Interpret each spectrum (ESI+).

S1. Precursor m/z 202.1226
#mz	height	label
147.1169	999	C11H15+ (loss of C2HNO)
119.0858	790	C9H11+ (loss of C4H5NO)
105.0703	726	C8H9+ (loss of C5H7NO)
133.1013	642	C10H13+ (loss of C3H3NO)
95.0860	555	C7H11+ (loss of C6H5NO)
161.1324	423
109.1015	409	C8H13+ (loss of C5H3NO)
81.0705	361	C6H9+ (loss of C7H7NO)
91.0547	323	C7H7+ (loss of C6H9NO)
107.0859	308	C8H11+ (loss of C5H5NO)
129.0702	267	C10H9+ (loss of C3H7NO)
157.1012	255	C12H13+ (loss of CH3NO)
121.1014	254	C9H13+ (loss of C4H3NO)
121.0844	218
93.0704	207	C7H9+ (loss of C6H7NO)
83.0610	186
143.0856	163	C11H11+ (loss of C2H5NO)
145.1014	155	C11H13+ (loss of C2H3NO)
147.0803	155	C10H11O+ (loss of C3H5N)
175.1111	152	C12H15O+ (loss of HCN)
120.0810	149	C8H10N+ (loss of C5H6O)
185.1317	148
Assignment: Composition C13H16NO+; not identified further. Estimated probability 0.99. RT = 10.0 min

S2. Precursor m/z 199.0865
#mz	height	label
172.0756	999	C11H10NO+ (loss of HCN)
154.0650	258	C11H8N+ (loss of CH3NO)
199.0866	246	precursor
145.0648	24
146.0600	24
155.0605	14
143.0856	13
181.0756	13
157.1011	11
129.0699	10
Assignment: Likely formula C12H10N2O ([M+H]+, ion C12H11N2O+). Estimated probability 0.99. RT = 10.0 min.
Candidates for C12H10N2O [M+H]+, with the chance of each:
  15% 4-phenylpyridine-2-carboxamide, NC(=O)c1cc(-c2ccccc2)ccn1
  10% 6-phenylpyridine-2-carboxamide, NC(=O)c1cccc(-c2ccccc2)n1
  9% 5-phenylpyridine-2-carboxamide, NC(=O)c1ccc(-c2ccccc2)cn1
  66% not listed

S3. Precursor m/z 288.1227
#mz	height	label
151.0753	999	C9H11O2+ (loss of C7H7NO2)
105.0702	974	C8H9+ (loss of C8H9NO4)
148.0756	541	C9H10NO+ (loss of C7H8O3)
288.1207	496	precursor
242.1173	474	C15H16NO2+ (loss of CH2O2)
228.1017	459	C14H14NO2+ (loss of C2H4O2)
200.1068	375	C13H14NO+ (loss of C3H4O3)
246.1122	363	C14H16NO3+ (loss of C2H2O)
133.0648	325	C9H9O+ (loss of C7H9NO3)
121.0650	281	C8H9O+ (loss of C8H9NO3)
79.0548	243	C6H7+
260.1279	238	C15H18NO3+ (loss of CO)
225.0908	233	C15H13O2+ (loss of CH5NO2)
183.0804	220	C13H11O+ (loss of C3H7NO3)
270.1119	213
91.0547	186	C7H7+ (loss of C9H11NO4)
171.0803	179	C12H11O+ (loss of C4H7NO3)
95.0496	166	C6H7O+ (loss of C10H11NO3)
93.0703	165	C7H9+ (loss of C9H9NO4)
106.0655	163	C7H8N+ (loss of C9H10O4)
197.0962	163	C14H13O+ (loss of C2H5NO3)
103.0545	153	C8H7+ (loss of C8H11NO4)
Assignment: Likely formula C16H17NO4 ([M+H]+, ion C16H18NO4+). Estimated probability 0.85. RT = 10.1 min.
Candidates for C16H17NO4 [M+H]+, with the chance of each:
  16% Pipermethystine, CC(=O)OC1C=CC(=O)N(C(=O)CCc2ccccc2)C1
  84% not listed

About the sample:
Instrument: Q Exactive
Extract: methanol
Run type: medium control
Medium: YMS
Data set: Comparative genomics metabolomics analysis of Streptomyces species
Tags: Clavulanic acid, Streptomyces, Microbial metabolomics
Accession: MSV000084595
